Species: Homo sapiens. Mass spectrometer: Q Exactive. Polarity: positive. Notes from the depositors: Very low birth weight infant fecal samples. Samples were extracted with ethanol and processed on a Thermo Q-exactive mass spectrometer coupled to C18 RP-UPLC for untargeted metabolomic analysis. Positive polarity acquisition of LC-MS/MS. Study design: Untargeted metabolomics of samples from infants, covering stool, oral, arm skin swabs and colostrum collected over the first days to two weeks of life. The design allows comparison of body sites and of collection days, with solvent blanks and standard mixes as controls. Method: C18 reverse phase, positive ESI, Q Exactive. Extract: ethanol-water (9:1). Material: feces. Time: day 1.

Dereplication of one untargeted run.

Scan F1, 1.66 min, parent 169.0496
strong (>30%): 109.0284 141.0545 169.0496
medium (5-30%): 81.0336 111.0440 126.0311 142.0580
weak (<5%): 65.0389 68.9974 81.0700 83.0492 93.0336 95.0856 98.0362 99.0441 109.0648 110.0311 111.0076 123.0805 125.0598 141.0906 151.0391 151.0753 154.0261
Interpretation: Composition C8H9O4+; not identified further. Estimated probability 1.00.
Assigned peaks: 81.0336: C5H5O+ | 109.0284: C6H5O2+ | 111.0440: C6H7O2+ | 126.0311: C6H6O3+• | 141.0545: C7H9O3+ | 169.0496: C8H9O4+ precursor

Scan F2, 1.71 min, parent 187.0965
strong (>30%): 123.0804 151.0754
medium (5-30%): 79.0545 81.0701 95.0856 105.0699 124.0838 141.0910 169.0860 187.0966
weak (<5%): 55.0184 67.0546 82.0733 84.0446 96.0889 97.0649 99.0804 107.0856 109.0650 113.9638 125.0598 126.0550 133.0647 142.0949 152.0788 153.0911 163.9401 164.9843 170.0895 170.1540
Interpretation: Composition C9H15O4+; not identified further. Estimated probability 1.00.
Assigned peaks: 79.0545: C6H7+ | 81.0701: C6H9+ | 95.0856: C7H11+ | 105.0699: C8H9+ | 123.0804: C8H11O+ | 141.0910: C8H13O2+ | 151.0754: C9H11O2+ | 169.0860: C9H13O3+ | 187.0966: C9H15O4+ precursor

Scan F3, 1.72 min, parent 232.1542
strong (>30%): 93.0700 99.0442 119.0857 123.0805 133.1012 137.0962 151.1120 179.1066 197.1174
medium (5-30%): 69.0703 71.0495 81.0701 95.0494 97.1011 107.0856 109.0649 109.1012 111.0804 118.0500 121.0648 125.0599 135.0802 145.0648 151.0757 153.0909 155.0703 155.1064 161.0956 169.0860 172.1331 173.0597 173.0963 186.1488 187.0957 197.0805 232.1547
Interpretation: Composition C11H22NO4+; not identified further. Estimated probability 1.00.
Assigned peaks: 69.0703: C5H9+ | 71.0495: C4H7O+ | 81.0701: C6H9+ | 93.0700: C7H9+ | 95.0494: C6H7O+ | 97.1011: C7H13+ | 99.0442: C5H7O2+ | 107.0856: C8H11+ | 109.0649: C7H9O+ | 109.1012: C8H13+ | 111.0804: C7H11O+ | 119.0857: C9H11+ | 121.0648: C8H9O+ | 123.0805: C8H11O+ | 125.0599: C7H9O2+ | 133.1012: C10H13+ | 135.0802: C9H11O+ | 137.0962: C9H13O+ | 151.0757: C9H11O2+ | 151.1120: C10H15O+ | 153.0909: C9H13O2+ | 155.0703: C8H11O3+ | 155.1064: C9H15O2+ | 161.0956: C11H13O+ | 169.0860: C9H13O3+ | 172.1331: C9H18NO2+ | 179.1066: C11H15O2+ | 186.1488: C10H20NO2+ | 187.0957: C9H15O4+ | 197.1174: C11H17O3+ | 232.1547: C11H22NO4+ precursor

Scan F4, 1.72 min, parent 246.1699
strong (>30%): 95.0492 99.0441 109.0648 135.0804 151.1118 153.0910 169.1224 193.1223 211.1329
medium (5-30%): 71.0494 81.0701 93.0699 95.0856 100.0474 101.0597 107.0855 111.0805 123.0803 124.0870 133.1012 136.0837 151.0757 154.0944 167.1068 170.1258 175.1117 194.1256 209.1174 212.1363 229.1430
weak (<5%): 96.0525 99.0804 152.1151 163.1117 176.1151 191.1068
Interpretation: C12H24NO4+; most likely C12H20O4 as [M+NH4]+. No structure assigned. Estimated probability 0.97.
Assigned peaks: 71.0494: C4H7O+ | 81.0701: C6H9+ | 93.0699: C7H9+ | 95.0492: C6H7O+ | 95.0856: C7H11+ | 99.0441: C5H7O2+ | 101.0597: C5H9O2+ | 107.0855: C8H11+ | 109.0648: C7H9O+ | 111.0805: C7H11O+ | 123.0803: C8H11O+ | 133.1012: C10H13+ | 135.0804: C9H11O+ | 151.0757: C9H11O2+ | 151.1118: C10H15O+ | 153.0910: C9H13O2+ | 167.1068: C10H15O2+ | 169.1224: C10H17O2+ | 175.1117: C12H15O+ | 193.1223: C12H17O2+ | 211.1329: C12H19O3+ | 229.1430: C12H21O4+

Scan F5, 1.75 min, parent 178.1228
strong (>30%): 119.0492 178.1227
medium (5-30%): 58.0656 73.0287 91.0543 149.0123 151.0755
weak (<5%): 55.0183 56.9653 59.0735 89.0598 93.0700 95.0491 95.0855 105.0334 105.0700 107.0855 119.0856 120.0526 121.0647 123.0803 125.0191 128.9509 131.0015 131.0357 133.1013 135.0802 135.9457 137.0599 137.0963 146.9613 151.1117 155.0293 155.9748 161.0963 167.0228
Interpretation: C11H16NO+; most likely C11H15NO as [M+H]+. No structure assigned. Estimated probability 0.98.
Assigned peaks: 58.0656: C3H8N+ | 91.0543: C7H7+ | 119.0492: C8H7O+ | 119.0856: C9H11+ | 121.0647: C8H9O+ | 133.1013: C10H13+ | 137.0963: C9H13O+ | 161.0963: C11H13O+ | 178.1227: C11H16NO+ precursor

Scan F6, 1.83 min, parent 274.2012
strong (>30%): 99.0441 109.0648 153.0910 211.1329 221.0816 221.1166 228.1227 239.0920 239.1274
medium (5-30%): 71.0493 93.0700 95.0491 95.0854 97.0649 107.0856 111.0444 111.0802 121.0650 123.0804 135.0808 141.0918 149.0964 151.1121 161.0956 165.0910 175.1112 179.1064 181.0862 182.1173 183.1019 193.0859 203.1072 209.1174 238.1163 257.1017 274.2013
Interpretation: Composition C14H28NO4+; not identified further. Estimated probability 0.97.
Assigned peaks: 71.0493: C4H7O+ | 93.0700: C7H9+ | 95.0491: C6H7O+ | 95.0854: C7H11+ | 97.0649: C6H9O+ | 99.0441: C5H7O2+ | 107.0856: C8H11+ | 109.0648: C7H9O+ | 111.0444: C6H7O2+ | 111.0802: C7H11O+ | 121.0650: C8H9O+ | 123.0804: C8H11O+ | 135.0808: C9H11O+ | 141.0918: C8H13O2+ | 149.0964: C10H13O+ | 161.0956: C11H13O+ | 175.1112: C12H15O+ | 179.1064: C11H15O2+ | 211.1329: C12H19O3+ | 274.2013: C14H28NO4+ precursor

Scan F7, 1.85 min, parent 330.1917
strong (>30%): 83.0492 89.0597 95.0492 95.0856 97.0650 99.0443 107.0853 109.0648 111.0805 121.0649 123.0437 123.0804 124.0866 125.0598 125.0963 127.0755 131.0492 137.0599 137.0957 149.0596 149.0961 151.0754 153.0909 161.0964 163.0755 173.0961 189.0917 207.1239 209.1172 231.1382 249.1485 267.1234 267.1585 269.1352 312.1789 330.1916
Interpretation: Composition C16H28NO6+; not identified further. Estimated probability 0.99.
Assigned peaks: 83.0492: C5H7O+ | 89.0597: C4H9O2+ | 95.0492: C6H7O+ | 95.0856: C7H11+ | 97.0650: C6H9O+ | 99.0443: C5H7O2+ | 107.0853: C8H11+ | 109.0648: C7H9O+ | 111.0805: C7H11O+ | 121.0649: C8H9O+ | 123.0437: C7H7O2+ | 123.0804: C8H11O+ | 125.0598: C7H9O2+ | 125.0963: C8H13O+ | 127.0755: C7H11O2+ | 131.0492: C9H7O+ | 137.0599: C8H9O2+ | 137.0957: C9H13O+ | 149.0596: C9H9O2+ | 149.0961: C10H13O+ | 151.0754: C9H11O2+ | 153.0909: C9H13O2+ | 161.0964: C11H13O+ | 163.0755: C10H11O2+ | 173.0961: C12H13O+ | 207.1239: C9H19O5+ | 209.1172: C12H17O3+ | 231.1382: C15H19O2+ | 249.1485: C15H21O3+ | 267.1234: C14H19O5+ | 267.1585: C15H23O4+ | 312.1789: C16H26NO5+ | 330.1916: C16H28NO6+ precursor

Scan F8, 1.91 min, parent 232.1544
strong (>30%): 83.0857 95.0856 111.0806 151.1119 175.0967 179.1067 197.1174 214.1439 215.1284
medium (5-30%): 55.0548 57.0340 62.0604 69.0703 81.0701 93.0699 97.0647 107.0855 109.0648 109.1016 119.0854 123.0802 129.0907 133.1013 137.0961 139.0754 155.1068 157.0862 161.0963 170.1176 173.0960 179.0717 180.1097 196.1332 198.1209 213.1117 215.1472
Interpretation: Composition C11H22NO4+; not identified further. Estimated probability 1.00.
Assigned peaks: 55.0548: C4H7+ | 57.0340: C3H5O+ | 69.0703: C5H9+ | 81.0701: C6H9+ | 83.0857: C6H11+ | 93.0699: C7H9+ | 95.0856: C7H11+ | 97.0647: C6H9O+ | 107.0855: C8H11+ | 109.0648: C7H9O+ | 109.1016: C8H13+ | 111.0806: C7H11O+ | 119.0854: C9H11+ | 123.0802: C8H11O+ | 129.0907: C7H13O2+ | 133.1013: C10H13+ | 137.0961: C9H13O+ | 139.0754: C8H11O2+ | 151.1119: C10H15O+ | 155.1068: C9H15O2+ | 157.0862: C8H13O3+ | 161.0963: C11H13O+ | 170.1176: C9H16NO2+ | 175.0967: C8H15O4+ | 179.1067: C11H15O2+ | 196.1332: C11H18NO2+ | 197.1174: C11H17O3+ | 214.1439: C11H20NO3+ | 215.1284: C11H19O4+

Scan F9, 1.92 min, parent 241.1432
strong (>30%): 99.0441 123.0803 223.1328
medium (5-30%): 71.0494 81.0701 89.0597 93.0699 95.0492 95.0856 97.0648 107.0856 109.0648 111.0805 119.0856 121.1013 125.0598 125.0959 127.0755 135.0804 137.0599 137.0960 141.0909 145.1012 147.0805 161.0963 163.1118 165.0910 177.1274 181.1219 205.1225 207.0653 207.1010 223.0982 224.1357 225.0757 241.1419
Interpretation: Composition C13H21O4+; not identified further. Estimated probability 0.99.
Assigned peaks: 71.0494: C4H7O+ | 81.0701: C6H9+ | 89.0597: C4H9O2+ | 93.0699: C7H9+ | 95.0492: C6H7O+ | 95.0856: C7H11+ | 97.0648: C6H9O+ | 99.0441: C5H7O2+ | 107.0856: C8H11+ | 109.0648: C7H9O+ | 111.0805: C7H11O+ | 119.0856: C9H11+ | 121.1013: C9H13+ | 123.0803: C8H11O+ | 125.0598: C7H9O2+ | 125.0959: C8H13O+ | 127.0755: C7H11O2+ | 135.0804: C9H11O+ | 137.0599: C8H9O2+ | 137.0960: C9H13O+ | 141.0909: C8H13O2+ | 145.1012: C11H13+ | 147.0805: C10H11O+ | 161.0963: C11H13O+ | 163.1118: C11H15O+ | 165.0910: C10H13O2+ | 177.1274: C12H17O+ | 181.1219: C11H17O2+ | 205.1225: C13H17O2+ | 207.1010: C12H15O3+ | 223.1328: C13H19O3+ | 241.1419: C13H21O4+ precursor

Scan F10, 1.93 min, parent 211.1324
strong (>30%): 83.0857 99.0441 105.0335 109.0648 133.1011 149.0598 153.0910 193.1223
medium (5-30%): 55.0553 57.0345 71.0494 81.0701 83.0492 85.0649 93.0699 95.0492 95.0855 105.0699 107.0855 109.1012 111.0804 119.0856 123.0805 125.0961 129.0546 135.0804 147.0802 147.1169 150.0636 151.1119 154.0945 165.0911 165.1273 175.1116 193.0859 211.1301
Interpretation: Composition C12H19O3+; not identified further. Estimated probability 1.00.
Assigned peaks: 55.0553: C4H7+ | 57.0345: C3H5O+ | 71.0494: C4H7O+ | 81.0701: C6H9+ | 83.0492: C5H7O+ | 83.0857: C6H11+ | 85.0649: C5H9O+ | 93.0699: C7H9+ | 95.0492: C6H7O+ | 95.0855: C7H11+ | 99.0441: C5H7O2+ | 105.0335: C7H5O+ | 105.0699: C8H9+ | 107.0855: C8H11+ | 109.0648: C7H9O+ | 109.1012: C8H13+ | 111.0804: C7H11O+ | 119.0856: C9H11+ | 123.0805: C8H11O+ | 125.0961: C8H13O+ | 129.0546: C6H9O3+ | 133.1011: C10H13+ | 135.0804: C9H11O+ | 147.0802: C10H11O+ | 147.1169: C11H15+ | 149.0598: C9H9O2+ | 151.1119: C10H15O+ | 153.0910: C9H13O2+ | 165.0911: C10H13O2+ | 165.1273: C11H17O+ | 175.1116: C12H15O+ | 193.1223: C12H17O2+

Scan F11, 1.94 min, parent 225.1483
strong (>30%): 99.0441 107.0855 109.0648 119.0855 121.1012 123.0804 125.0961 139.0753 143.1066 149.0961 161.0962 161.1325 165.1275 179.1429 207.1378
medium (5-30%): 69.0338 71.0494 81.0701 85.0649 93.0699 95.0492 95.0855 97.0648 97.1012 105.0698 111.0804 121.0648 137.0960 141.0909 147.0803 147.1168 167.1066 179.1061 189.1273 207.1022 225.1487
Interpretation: Composition C13H21O3+; not identified further. Estimated probability 1.00.
Assigned peaks: 69.0338: C4H5O+ | 71.0494: C4H7O+ | 81.0701: C6H9+ | 85.0649: C5H9O+ | 93.0699: C7H9+ | 95.0492: C6H7O+ | 95.0855: C7H11+ | 97.0648: C6H9O+ | 97.1012: C7H13+ | 99.0441: C5H7O2+ | 105.0698: C8H9+ | 107.0855: C8H11+ | 109.0648: C7H9O+ | 111.0804: C7H11O+ | 119.0855: C9H11+ | 121.0648: C8H9O+ | 121.1012: C9H13+ | 123.0804: C8H11O+ | 125.0961: C8H13O+ | 137.0960: C9H13O+ | 139.0753: C8H11O2+ | 141.0909: C8H13O2+ | 143.1066: C8H15O2+ | 147.0803: C10H11O+ | 147.1168: C11H15+ | 149.0961: C10H13O+ | 161.0962: C11H13O+ | 161.1325: C12H17+ | 165.1275: C11H17O+ | 167.1066: C10H15O2+ | 179.1061: C11H15O2+ | 179.1429: C12H19O+ | 189.1273: C13H17O+ | 207.1378: C13H19O2+ | 225.1487: C13H21O3+ precursor

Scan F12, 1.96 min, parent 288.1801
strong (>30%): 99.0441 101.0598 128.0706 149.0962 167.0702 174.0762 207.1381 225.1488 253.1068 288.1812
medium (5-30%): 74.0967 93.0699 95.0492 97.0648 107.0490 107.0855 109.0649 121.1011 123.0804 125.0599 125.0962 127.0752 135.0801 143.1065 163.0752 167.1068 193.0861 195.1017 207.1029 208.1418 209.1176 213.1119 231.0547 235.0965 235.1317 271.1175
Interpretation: Composition C14H26NO5+; not identified further. Estimated probability 0.99.
Assigned peaks: 93.0699: C7H9+ | 95.0492: C6H7O+ | 97.0648: C6H9O+ | 99.0441: C5H7O2+ | 101.0598: C5H9O2+ | 107.0490: C7H7O+ | 107.0855: C8H11+ | 109.0649: C7H9O+ | 121.1011: C9H13+ | 123.0804: C8H11O+ | 125.0599: C7H9O2+ | 125.0962: C8H13O+ | 127.0752: C7H11O2+ | 135.0801: C9H11O+ | 143.1065: C8H15O2+ | 149.0962: C10H13O+ | 167.1068: C10H15O2+ | 174.0762: C7H12NO4+ | 193.0861: C11H13O3+ | 195.1017: C11H15O3+ | 207.1029: C12H15O3+ | 207.1381: C13H19O2+ | 209.1176: C12H17O3+ | 213.1119: C11H17O4+ | 225.1488: C13H21O3+ | 235.1317: C14H19O3+ | 288.1812: C14H26NO5+ precursor

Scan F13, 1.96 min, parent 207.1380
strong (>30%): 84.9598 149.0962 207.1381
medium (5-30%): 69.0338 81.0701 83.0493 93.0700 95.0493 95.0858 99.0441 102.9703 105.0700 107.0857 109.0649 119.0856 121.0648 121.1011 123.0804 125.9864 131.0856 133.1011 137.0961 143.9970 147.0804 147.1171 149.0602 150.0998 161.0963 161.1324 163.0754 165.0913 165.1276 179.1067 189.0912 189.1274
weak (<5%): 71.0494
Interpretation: Composition C13H19O2+; not identified further. Estimated probability 1.00.
Assigned peaks: 69.0338: C4H5O+ | 71.0494: C4H7O+ | 81.0701: C6H9+ | 83.0493: C5H7O+ | 93.0700: C7H9+ | 95.0493: C6H7O+ | 95.0858: C7H11+ | 99.0441: C5H7O2+ | 105.0700: C8H9+ | 107.0857: C8H11+ | 109.0649: C7H9O+ | 119.0856: C9H11+ | 121.0648: C8H9O+ | 121.1011: C9H13+ | 123.0804: C8H11O+ | 131.0856: C10H11+ | 133.1011: C10H13+ | 137.0961: C9H13O+ | 147.0804: C10H11O+ | 147.1171: C11H15+ | 149.0602: C9H9O2+ | 149.0962: C10H13O+ | 161.0963: C11H13O+ | 161.1324: C12H17+ | 163.0754: C10H11O2+ | 165.0913: C10H13O2+ | 165.1276: C11H17O+ | 179.1067: C11H15O2+ | 189.1274: C13H17O+ | 207.1381: C13H19O2+ precursor

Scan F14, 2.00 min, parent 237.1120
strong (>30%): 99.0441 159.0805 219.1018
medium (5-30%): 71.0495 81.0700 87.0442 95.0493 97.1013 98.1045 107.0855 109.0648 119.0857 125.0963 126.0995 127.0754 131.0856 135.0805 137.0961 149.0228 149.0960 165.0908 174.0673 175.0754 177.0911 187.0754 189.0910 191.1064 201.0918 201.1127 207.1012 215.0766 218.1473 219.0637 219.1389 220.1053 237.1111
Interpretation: Composition C13H17O4+; not identified further. Estimated probability 1.00.
Assigned peaks: 71.0495: C4H7O+ | 81.0700: C6H9+ | 87.0442: C4H7O2+ | 95.0493: C6H7O+ | 97.1013: C7H13+ | 99.0441: C5H7O2+ | 107.0855: C8H11+ | 109.0648: C7H9O+ | 119.0857: C9H11+ | 125.0963: C8H13O+ | 127.0754: C7H11O2+ | 131.0856: C10H11+ | 135.0805: C9H11O+ | 137.0961: C9H13O+ | 149.0228: C8H5O3+ | 149.0960: C10H13O+ | 159.0805: C11H11O+ | 165.0908: C10H13O2+ | 175.0754: C11H11O2+ | 177.0911: C11H13O2+ | 187.0754: C12H11O2+ | 189.0910: C12H13O2+ | 191.1064: C12H15O2+ | 201.0918: C13H13O2+ | 207.1012: C12H15O3+ | 219.1018: C13H15O3+ | 237.1111: C13H17O4+ precursor

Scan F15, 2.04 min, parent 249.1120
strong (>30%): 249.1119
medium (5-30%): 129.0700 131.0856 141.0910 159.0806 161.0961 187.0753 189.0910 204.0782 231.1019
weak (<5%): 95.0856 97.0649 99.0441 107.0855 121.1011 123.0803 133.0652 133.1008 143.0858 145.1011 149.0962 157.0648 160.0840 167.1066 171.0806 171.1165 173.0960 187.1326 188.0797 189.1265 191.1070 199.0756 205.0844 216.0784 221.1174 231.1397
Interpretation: Composition C14H17O4+; not identified further. Estimated probability 1.00.
Assigned peaks: 95.0856: C7H11+ | 97.0649: C6H9O+ | 99.0441: C5H7O2+ | 107.0855: C8H11+ | 121.1011: C9H13+ | 123.0803: C8H11O+ | 129.0700: C10H9+ | 131.0856: C10H11+ | 133.0652: C9H9O+ | 133.1008: C10H13+ | 141.0910: C8H13O2+ | 143.0858: C11H11+ | 145.1011: C11H13+ | 149.0962: C10H13O+ | 157.0648: C11H9O+ | 159.0806: C11H11O+ | 161.0961: C11H13O+ | 167.1066: C10H15O2+ | 171.0806: C12H11O+ | 171.1165: C13H15+ | 173.0960: C12H13O+ | 187.0753: C12H11O2+ | 189.0910: C12H13O2+ | 191.1070: C12H15O2+ | 199.0756: C13H11O2+ | 204.0782: C12H12O3+• | 216.0784: C13H12O3+• | 221.1174: C13H17O3+ | 231.1019: C14H15O3+ | 249.1119: C14H17O4+ precursor

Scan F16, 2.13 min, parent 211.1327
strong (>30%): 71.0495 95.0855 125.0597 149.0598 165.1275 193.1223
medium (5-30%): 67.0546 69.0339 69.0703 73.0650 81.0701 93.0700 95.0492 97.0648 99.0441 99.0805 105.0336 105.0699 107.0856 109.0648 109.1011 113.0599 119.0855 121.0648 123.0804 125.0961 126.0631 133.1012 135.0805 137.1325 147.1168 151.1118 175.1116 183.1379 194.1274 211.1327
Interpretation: Composition C12H19O3+; not identified further. Estimated probability 1.00.
Assigned peaks: 67.0546: C5H7+ | 69.0339: C4H5O+ | 69.0703: C5H9+ | 71.0495: C4H7O+ | 73.0650: C4H9O+ | 81.0701: C6H9+ | 93.0700: C7H9+ | 95.0492: C6H7O+ | 95.0855: C7H11+ | 97.0648: C6H9O+ | 99.0441: C5H7O2+ | 99.0805: C6H11O+ | 105.0336: C7H5O+ | 105.0699: C8H9+ | 107.0856: C8H11+ | 109.0648: C7H9O+ | 109.1011: C8H13+ | 113.0599: C6H9O2+ | 119.0855: C9H11+ | 121.0648: C8H9O+ | 123.0804: C8H11O+ | 125.0597: C7H9O2+ | 125.0961: C8H13O+ | 133.1012: C10H13+ | 135.0805: C9H11O+ | 137.1325: C10H17+ | 147.1168: C11H15+ | 149.0598: C9H9O2+ | 151.1118: C10H15O+ | 165.1275: C11H17O+ | 175.1116: C12H15O+ | 183.1379: C11H19O2+ | 193.1223: C12H17O2+ | 211.1327: C12H19O3+ precursor

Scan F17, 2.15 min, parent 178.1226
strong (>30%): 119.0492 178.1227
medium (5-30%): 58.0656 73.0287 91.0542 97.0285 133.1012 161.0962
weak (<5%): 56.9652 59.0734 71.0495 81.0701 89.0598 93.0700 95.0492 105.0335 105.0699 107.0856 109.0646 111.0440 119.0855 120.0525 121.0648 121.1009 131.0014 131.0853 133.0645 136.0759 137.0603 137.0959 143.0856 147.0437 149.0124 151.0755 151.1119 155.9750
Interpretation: Composition C11H16NO+; not identified further. Estimated probability 1.00.
Assigned peaks: 58.0656: C3H8N+ | 81.0701: C6H9+ | 91.0542: C7H7+ | 93.0700: C7H9+ | 95.0492: C6H7O+ | 105.0699: C8H9+ | 107.0856: C8H11+ | 119.0492: C8H7O+ | 119.0855: C9H11+ | 121.0648: C8H9O+ | 133.1012: C10H13+ | 137.0959: C9H13O+ | 161.0962: C11H13O+ | 178.1227: C11H16NO+ precursor
Candidates for C11H16NO [M]+, with the chance of each: 0.16 (2-formylphenyl)methyl-trimethylazanium, C[N+](C)(C)Cc1ccccc1C=O | 0.09 trimethyl(phenacyl)azanium, C[N+](C)(C)CC(=O)c1ccccc1 | 0.06 (3-formylphenyl)methyl-trimethylazanium, C[N+](C)(C)Cc1cccc(C=O)c1 | 0.69 other

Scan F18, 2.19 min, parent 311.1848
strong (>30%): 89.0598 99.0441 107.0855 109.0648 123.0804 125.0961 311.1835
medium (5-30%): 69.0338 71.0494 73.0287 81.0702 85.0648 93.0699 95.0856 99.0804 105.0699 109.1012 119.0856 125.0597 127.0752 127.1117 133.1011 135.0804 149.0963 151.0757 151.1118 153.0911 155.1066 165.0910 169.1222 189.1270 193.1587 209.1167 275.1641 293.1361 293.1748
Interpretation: Composition C17H27O5+; not identified further. This ion alone may not settle the call. Estimated probability 0.97.
Assigned peaks: 69.0338: C4H5O+ | 71.0494: C4H7O+ | 73.0287: C3H5O2+ | 81.0702: C6H9+ | 85.0648: C5H9O+ | 93.0699: C7H9+ | 95.0856: C7H11+ | 99.0441: C5H7O2+ | 99.0804: C6H11O+ | 105.0699: C8H9+ | 107.0855: C8H11+ | 109.0648: C7H9O+ | 109.1012: C8H13+ | 119.0856: C9H11+ | 123.0804: C8H11O+ | 125.0597: C7H9O2+ | 125.0961: C8H13O+ | 127.0752: C7H11O2+ | 127.1117: C8H15O+ | 133.1011: C10H13+ | 135.0804: C9H11O+ | 149.0963: C10H13O+ | 151.0757: C9H11O2+ | 151.1118: C10H15O+ | 153.0911: C9H13O2+ | 155.1066: C9H15O2+ | 165.0910: C10H13O2+ | 169.1222: C10H17O2+ | 189.1270: C13H17O+ | 193.1587: C13H21O+ | 209.1167: C12H17O3+ | 275.1641: C17H23O3+ | 293.1748: C17H25O4+ | 311.1835: C17H27O5+ precursor
